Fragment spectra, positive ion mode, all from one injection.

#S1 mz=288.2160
strong (>30%): 102.054 [C4H8NO2+ (C11H22O2 lost)] 106.086 [C4H12NO2+ (C11H18O2 lost)] 116.070 [C5H10NO2+ (C10H20O2 lost)]
medium (5-30%): 85.100 [C6H13+] 88.075 [C4H10NO+] 143.069 [C7H11O3+ (C8H19NO lost)] 186.136 242.197 265.134 270.154 270.191 270.241 270.275 279.021
ID: The ion is C15H30NO4+. (p = 0.97). Retention 7.6 min.

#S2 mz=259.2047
strong (>30%): 259.205 [C18H27O+ (precursor)]
medium (5-30%): 203.142 [C14H19O+ (C4H8 lost)]
weak (<5%): 83.049 [C5H7O+ (C13H20 lost)] 97.101 [C7H13+ (C11H14O lost)] 107.085 [C8H11+ (C10H16O lost)] 147.079 [C10H11O+ (C8H16 lost)] 161.096 [C11H13O+ (C7H14 lost)] 161.132 [C12H17+ (C6H10O lost)] 175.111 [C12H15O+ (C6H12 lost)] 175.147 [C13H19+ (C5H8O lost)] 189.127 [C13H17O+ (C5H10 lost)] 199.148 [C15H19+ (C3H8O lost)] 201.163 [C15H21+ (C3H6O lost)] 203.107 213.089 217.084 217.158 [C15H21O+ (C3H6 lost)] 231.100 241.084 241.121 241.158 241.194 [C18H25+ (H2O lost)]
ID: The ion is C18H27O+. (p = 1.00). Retention 10.2 min.

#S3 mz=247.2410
strong (>30%): 247.241 [C18H31+ (precursor)]
medium (5-30%): 95.085 [C7H11+ (C11H20 lost)] 107.085 [C8H11+ (C10H20 lost)] 121.101 [C9H13+ (C9H18 lost)] 124.086 135.116 [C10H15+ (C8H16 lost)] 149.132 [C11H17+ (C7H14 lost)] 163.147 [C12H19+ (C6H12 lost)] 177.163 [C13H21+ (C5H10 lost)] 191.179 [C14H23+ (C4H8 lost)]
weak (<5%): 81.070 [C6H9+ (C12H22 lost)] 83.049 93.069 [C7H9+ (C11H22 lost)] 109.101 [C8H13+ (C10H18 lost)] 123.116 [C9H15+ (C9H16 lost)] 137.132 [C10H17+ (C8H14 lost)] 151.147 [C11H19+ (C7H12 lost)] 165.163 [C12H21+ (C6H10 lost)] 173.131 205.195 [C15H25+ (C3H6 lost)] 229.158 229.193
ID: The ion is C18H31+. (p = 1.00). Retention 10.6 min.

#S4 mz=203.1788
strong (>30%): 203.179 [C15H23+ (precursor)]
medium (5-30%): 95.085 [C7H11+ (C8H12 lost)] 147.116 [C11H15+ (C4H8 lost)]
weak (<5%): 81.069 [C6H9+ (C9H14 lost)] 93.069 [C7H9+ (C8H14 lost)] 105.069 [C8H9+ (C7H14 lost)] 107.085 [C8H11+ (C7H12 lost)] 109.101 [C8H13+ (C7H10 lost)] 119.085 [C9H11+ (C6H12 lost)] 121.101 [C9H13+ (C6H10 lost)] 123.116 [C9H15+ (C6H8 lost)] 133.101 [C10H13+ (C5H10 lost)] 135.117 [C10H15+ (C5H8 lost)] 157.101 161.096 161.132 [C12H17+ (C3H6 lost)] 175.075 175.111 175.148 [C13H19+ (C2H4 lost)] 185.131
ID: The ion is C15H23+. (p = 1.00). Retention 7.9 min.

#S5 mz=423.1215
strong (>30%): 363.064 365.079 [C24H13O4+ (C3H6O lost)] 381.074 [C24H13O5+ (C3H6 lost)] 405.111 [C27H17O4+ (H2O lost)] 423.125 [C27H19O5+ (precursor)]
medium (5-30%): 133.029 [C8H5O2+] 147.080 175.075 [C11H11O2+] 195.099 215.070 [C13H11O3+] 251.123 335.069 335.218 337.086 [C23H13O3+ (C4H6O2 lost)] 353.079 [C23H13O4+ (C4H6O lost)] 359.106 [C26H15O2+ (CH2O2 + H2O lost)] 363.097 363.214 377.114 380.066 387.100 [C27H15O3+ (2 H2O lost)] 395.126 [C26H19O4+ (CO lost)]
ID: The ion is C27H19O5+. (p = 0.97). Retention 8.1 min.

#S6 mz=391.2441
strong (>30%): 391.243 [C21H36NaO5+ (precursor)]
medium (5-30%): 333.203 [C18H30NaO4+ (C3H6O lost)]
weak (<5%): 65.979 83.085 [C6H11+] 95.085 [C7H11+] 109.100 [C8H13+] 121.101 [C9H13+] 123.042 [C5H8NaO2+] 123.080 [C8H11O+] 123.116 [C9H15+] 135.116 [C10H15+] 137.095 [C9H13O+] 149.023 [C8H5O3+] 149.131 [C11H17+] 159.116 [C12H15+] 163.074 [C10H11O2+] 185.045 331.225 [C21H31O3+ (H5NaO2 lost)] 333.237 335.010 359.218 [C20H32NaO4+ (CH4O lost)] 373.237
ID: The ion is C21H36NaO5+. (p = 0.90). Retention 9.4 min.

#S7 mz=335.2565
strong (>30%): 335.255 [C21H35O3+ (precursor)]
medium (5-30%): 81.070 [C6H9+] 85.101 [C6H13+] 89.060 95.085 [C7H11+] 107.085 [C8H11+] 109.101 [C8H13+] 111.080 [C7H11O+] 121.101 [C9H13+] 123.080 [C8H11O+] 123.117 [C9H15+] 125.096 [C8H13O+] 137.096 [C9H13O+ (C12H22O2 lost)] 147.117 [C11H15+ (C10H20O3 lost)] 151.111 [C10H15O+ (C11H20O2 lost)] 195.121 209.115 237.147 [C14H21O3+ (C7H14 lost)] 275.198 289.215 [C19H29O2+ (C2H6O lost)] 317.211 317.246 [C21H33O2+ (H2O lost)]
ID: The ion is C21H35O3+. (p = 0.97). Retention 9.2 min.

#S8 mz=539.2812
strong (>30%): 321.203 [C17H30NaO4+] 521.270 [C26H42NaO9+ (H2O lost)] 539.281 [C26H44NaO10+ (precursor)]
medium (5-30%): 241.068 [C9H14NaO6+] 303.192 [C17H28NaO3+] 395.165 [C18H28NaO8+ (C8H16O2 lost)] 431.239 [C23H36NaO6+ (C3H8O4 lost)] 449.250 [C23H38NaO7+ (C3H6O3 lost)]
weak (<5%): 123.041 151.037 195.100 237.109 251.126 267.121 291.156 293.173 305.136 307.151 387.249 405.261 [C24H37O5+ (C2H7NaO5 lost)] 435.199 503.261
ID: Likely formula C26H44O10 ([M+Na]+, ion C26H44NaO10+). (p = 0.98). Retention 8.0 min.

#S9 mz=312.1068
strong (>30%): 195.065 [C10H11O4+ (C4H7NO3 lost)]
weak (<5%): 177.054 208.071 223.060 224.068
ID: The ion is C14H18NO7+. (p = 0.99). Retention 7.7 min.

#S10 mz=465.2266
strong (>30%): 106.065 [C7H8N+] 108.080 [C7H10N+] 132.044 [C8H6NO+] 358.153 [C22H20N3O2+ (C7H9N lost)]
medium (5-30%): 225.101 [C14H13N2O+] 239.117 [C15H15N2O+] 332.174 [C21H22N3O+ (C8H7NO lost)]
weak (<5%): 93.057 107.085 109.101
ID: Likely formula C29H28N4O2 ([M+H]+, ion C29H29N4O2+). Class: Benzene and substituted derivatives. (p = 0.99). Retention 9.2 min.
Possible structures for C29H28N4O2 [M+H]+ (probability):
- Cc1ccc(NC(=O)Nc2ccc(Cc3ccc(NC(=O)Nc4ccc(C)cc4)cc3)cc2)cc1 (0.30)
- Cc1cccc(NC(=O)Nc2ccc(Cc3ccc(NC(=O)Nc4cccc(C)c4)cc3)cc2)c1 (0.22)
- Cc1ccccc1NC(=O)Nc1ccc(Cc2ccc(NC(=O)Nc3ccccc3C)cc2)cc1 (0.07)
- something else (0.41)

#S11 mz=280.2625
strong (>30%): 245.225 [C18H29+ (H2O + NH3 lost)] 263.236 [C18H31O+ (NH3 lost)] 280.262 [C18H34NO+ (precursor)]
medium (5-30%): 81.069 [C6H9+ (C12H25NO lost)] 83.085 [C6H11+ (C12H23NO lost)] 95.085 [C7H11+ (C11H23NO lost)] 97.100 [C7H13+ (C11H21NO lost)] 109.101 [C8H13+ (C10H21NO lost)] 114.091 [C6H12NO+ (C12H22 lost)] 121.101 [C9H13+ (C9H21NO lost)] 123.116 [C9H15+ (C9H19NO lost)] 128.107 [C7H14NO+ (C11H20 lost)] 133.101 [C10H13+ (C8H21NO lost)] 135.116 [C10H15+ (C8H19NO lost)] 137.131 [C10H17+ (C8H17NO lost)] 149.132 [C11H17+ (C7H17NO lost)] 151.147 [C11H19+ (C7H15NO lost)] 161.132 163.148 [C12H19+ (C6H15NO lost)] 165.163 [C12H21+ (C6H13NO lost)] 175.147 179.178 [C13H23+ (C5H11NO lost)]
ID: The ion is C18H34NO+. (p = 1.00). Retention 10.3 min.

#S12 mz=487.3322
strong (>30%): 375.206 [C22H32O3P+ (C8H16 lost)]
medium (5-30%): 319.144 [C18H24O3P+ (C12H24 lost)] 431.269 [C26H40O3P+ (C4H8 lost)]
weak (<5%): 263.080 385.175 427.208
ID: Likely formula C30H47O3P ([M+H]+, ion C30H48O3P+). (p = 0.98). Retention 11.4 min.
Possible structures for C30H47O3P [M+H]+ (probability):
- CCP(=O)(Oc1ccc(C(C)(C)C)cc1C(C)(C)C)Oc1ccc(C(C)(C)C)cc1C(C)(C)C (in silico) (0.08)
- bis(2,4-ditert-butyl-6-methylphenyl) hydrogen phosphite, Cc1cc(C(C)(C)C)cc(C(C)(C)C)c1OP(O)Oc1c(C)cc(C(C)(C)C)cc1C(C)(C)C (0.06)
- bis(2,4-ditert-butylphenyl) ethyl phosphite, CCOP(Oc1ccc(C(C)(C)C)cc1C(C)(C)C)Oc1ccc(C(C)(C)C)cc1C(C)(C)C (0.04)
- bis(2,6-ditert-butyl-4-methylphenyl) hydrogen phosphite, Cc1cc(C(C)(C)C)c(OP(O)Oc2c(C(C)(C)C)cc(C)cc2C(C)(C)C)c(C(C)(C)C)c1 (0.04)
- something else (0.78)

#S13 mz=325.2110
strong (>30%): 325.211 [C17H29N2O4+ (precursor)]
medium (5-30%): 138.127 [C9H16N+ (C8H13NO4 lost)] 223.144 [C12H19N2O2+ (C5H10O2 lost)] 293.185 [C16H25N2O3+ (CH4O lost)] 295.201 [C16H27N2O3+ (CH2O lost)]
weak (<5%): 144.101 [C7H14NO2+ (C10H15NO2 lost)] 182.117 [C10H16NO2+ (C7H13NO2 lost)] 209.128 [C11H17N2O2+ (C6H12O2 lost)] 241.155 255.170 [C13H23N2O3+ (C4H6O lost)] 263.175 [C15H23N2O2+ (C2H6O2 lost)] 265.191 269.185 [C14H25N2O3+ (C3H4O lost)] 297.216
ID: The ion is C17H29N2O4+. (p = 0.99). Retention 8.8 min.

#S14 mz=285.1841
strong (>30%): 197.132 [C15H17+ (C4H8O2 lost)] 239.178 [C18H23+ (CH2O2 lost)] 285.184 [C19H25O2+ (precursor)]
weak (<5%): 95.085 109.101 133.101 147.116 171.116 185.132 199.147 201.127 225.090 225.128 225.163 229.122 240.231 243.136 243.174 257.189 267.136 267.173 [C19H23O+ (H2O lost)] 267.209
ID: The ion is C19H25O2+. (p = 1.00). Retention 9.6 min.

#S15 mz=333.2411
strong (>30%): 301.215 [C20H29O2+ (CH4O lost)] 333.239 [C21H33O3+ (precursor)]
medium (5-30%): 127.075 [C7H11O2+] 149.132 [C11H17+ (C10H16O3 lost)] 171.100 [C9H15O3+ (C12H18 lost)] 201.163 [C15H21+ (C6H12O3 lost)] 241.195 [C18H25+ (C3H8O3 lost)] 273.221 315.194 315.230 [C21H31O2+ (H2O lost)]
weak (<5%): 95.085 [C7H11+] 109.100 [C8H13+] 119.084 [C9H11+] 121.100 [C9H13+] 123.079 [C8H11O+] 123.116 [C9H15+] 139.074 [C8H11O2+ (C13H22O lost)] 155.069 [C8H11O3+ (C13H22 lost)] 173.131 [C13H17+ (C8H16O3 lost)] 177.162 283.204 [C20H27O+ (CH6O2 lost)] 315.265
ID: The ion is C21H33O3+. (p = 0.99). Retention 10.0 min.

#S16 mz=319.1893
strong (>30%): 255.174 [C18H23O+ (CH2O2 + H2O lost)] 273.184 [C18H25O2+ (CH2O2 lost)] 319.188 [C19H27O4+ (precursor)]
medium (5-30%): 211.147 [C16H19+ (C3H8O4 lost)] 227.179 [C17H23+ (C2H4O4 lost)] 245.189 [C17H25O+ (C2H2O3 lost)] 291.195 [C18H27O3+ (CO lost)] 301.179 [C19H25O3+ (H2O lost)]
weak (<5%): 125.095 [C8H13O+ (C11H14O3 lost)] 149.096 [C10H13O+ (C9H14O3 lost)] 191.106 [C12H15O2+ (C7H12O2 lost)] 193.122 [C12H17O2+ (C7H10O2 lost)] 213.164 217.122 [C14H17O2+ (C5H10O2 lost)] 229.158 [C16H21O+ (C3H6O3 lost)] 233.116 [C14H17O3+ (C5H10O lost)] 237.163 [C18H21+ (CH6O4 lost)] 257.153 [C17H21O2+ (C2H6O2 lost)] 257.189 [C18H25O+ (CH2O3 lost)] 275.164 [C17H23O3+ (C2H4O lost)] 278.177 283.168 [C19H23O2+ (2 H2O lost)]
ID: The ion is C19H27O4+. (p = 1.00). Retention 7.4 min.

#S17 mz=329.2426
strong (>30%): 297.216 [C16H29N2O3+ (CH4O lost)]
medium (5-30%): 227.174 [C12H23N2O2+ (C5H10O2 lost)]
weak (<5%): 101.059 127.111 129.054 168.138 225.159 243.170
ID: The ion is C17H33N2O4+. (p = 0.99). Retention 8.1 min.

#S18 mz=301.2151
strong (>30%): 187.111 [C13H15O+ (C7H14O lost)] 301.216 [C20H29O2+ (precursor)]
medium (5-30%): 199.111 [C14H15O+ (C6H14O lost)] 240.231 241.158 [C17H21O+ (C3H8O lost)] 241.193 255.172 [C18H23O+ (C2H6O lost)] 283.174 283.204 [C20H27O+ (H2O lost)]
weak (<5%): 95.085 [C7H11+] 121.101 [C9H13+ (C11H16O2 lost)] 173.096 [C12H13O+ (C8H16O lost)] 193.122 [C12H17O2+ (C8H12 lost)] 201.127 [C14H17O+ (C6H12O lost)] 213.127 [C15H17O+ (C5H12O lost)] 241.086 243.174 [C17H23O+ (C3H6O lost)] 245.153 [C16H21O2+ (C4H8 lost)] 255.211 273.184 [C18H25O2+ (C2H4 lost)] 283.132 290.014
ID: The ion is C20H29O2+. (p = 1.00). Retention 9.3 min.

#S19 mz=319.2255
strong (>30%): 273.220 [C19H29O+ (CH2O2 lost)] 319.224 [C20H31O3+ (precursor)]
medium (5-30%): 151.111 [C10H15O+ (C10H16O2 lost)] 245.225 [C18H29+ (C2H2O3 lost)] 255.210 [C19H27+ (CH2O2 + H2O lost)] 263.163 [C16H23O3+ (C4H8 lost)] 301.215 [C20H29O2+ (H2O lost)]
weak (<5%): 81.070 109.101 [C8H13+] 121.101 123.116 [C9H15+ (C11H16O3 lost)] 135.116 147.116 149.095 149.132 153.091 163.111 [C11H15O+ (C9H16O2 lost)] 193.121 195.101 199.148 217.158 245.152
ID: Likely formula C20H30O3 ([M+H]+, ion C20H31O3+). (p = 0.78). Retention 9.6 min.
Possible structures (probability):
- Isosteviol, CC12CCC3C(CCC4C(C)(C(=O)O)CCCC34C)(CC1=O)C2 as [M+H]+ (0.12)
- Steviol, C=C1CC23CCC4C(C)(C(=O)O)CCCC4(C)C2CCC1(O)C3 as [M+H]+ (0.09)
- C=C1CCC2C(C)(C(=O)O)CCCC2(C)C1CCC(=CCO)CO as [M+H-H2O]+ (0.07)
- CC(C)C1=CC2(O)CCC3C(C)(C)CCCC34C(=O)OC24CC1 as [M+H]+ (0.05)
- something else (0.67)

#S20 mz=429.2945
strong (>30%): 243.169 [C12H23N2O3+ (C10H18O3 lost)] 297.215 [C16H29N2O3+ (C6H12O3 lost)] 359.027
medium (5-30%): 91.057 95.085 [C7H11+] 107.085 [C8H11+] 109.101 [C8H13+] 116.107 [C6H14NO+] 121.101 [C9H13+] 123.080 [C8H11O+] 123.117 [C9H15+] 125.096 [C8H13O+] 133.101 [C10H13+] 135.117 [C10H15+] 137.096 [C9H13O+] 167.056 214.143 [C11H20NO3+] 225.160 227.176 261.181 315.158 411.288
ID: The ion is C22H41N2O6+. (p = 0.95). Retention 9.5 min.

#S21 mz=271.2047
strong (>30%): 271.205 [C19H27O+ (precursor)]
medium (5-30%): 173.132 [C13H17+ (C6H10O lost)] 185.132 [C14H17+ (C5H10O lost)] 187.147 [C14H19+ (C5H8O lost)] 197.132 [C15H17+ (C4H10O lost)] 199.147 [C15H19+ (C4H8O lost)] 211.147 [C16H19+ (C3H8O lost)] 213.163 [C16H21+ (C3H6O lost)] 215.142 [C15H19O+ (C4H8 lost)] 241.194 [C18H25+ (CH2O lost)] 253.194 [C19H25+ (H2O lost)]
weak (<5%): 143.085 [C11H11+ (C8H16O lost)] 145.101 [C11H13+ (C8H14O lost)] 155.085 [C12H11+ (C7H16O lost)] 157.101 [C12H13+ (C7H14O lost)] 169.100 [C13H13+ (C6H14O lost)] 171.116 [C13H15+ (C6H12O lost)] 183.116 [C14H15+ (C5H12O lost)] 201.164 [C15H21+ (C4H6O lost)] 225.163 [C17H21+ (C2H6O lost)] 229.158 [C16H21O+ (C3H6 lost)] 243.210 [C18H27+ (CO lost)]
ID: The ion is C19H27O+. (p = 1.00). Retention 8.3 min.

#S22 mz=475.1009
strong (>30%): 355.059 367.095 [C24H15O4+ (C2H4O5 lost)] 395.090 [C25H15O5+ (CH4O4 lost)] 457.090 [C26H17O8+ (H2O lost)]
medium (5-30%): 267.064 [C16H11O4+] 301.048 363.050 413.101 [C25H17O6+ (CH2O3 lost)] 421.069 439.078 [C26H15O7+ (2 H2O lost)] 475.098 [C26H19O9+ (precursor)]
weak (<5%): 83.049 123.080 159.117 229.140 285.074 [C16H13O5+ (C10H6O4 lost)] 341.040 345.037 377.076 399.047 429.098 457.177
ID: The ion is C26H19O9+. (p = 0.97). Retention 7.5 min.

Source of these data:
Source given for the study: environmental samples
Acquired on: LTQ Orbitrap Elite
Study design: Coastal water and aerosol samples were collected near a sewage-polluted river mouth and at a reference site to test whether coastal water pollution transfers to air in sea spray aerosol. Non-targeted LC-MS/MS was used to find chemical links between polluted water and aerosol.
Material: sea spray aerosol on filter
Title: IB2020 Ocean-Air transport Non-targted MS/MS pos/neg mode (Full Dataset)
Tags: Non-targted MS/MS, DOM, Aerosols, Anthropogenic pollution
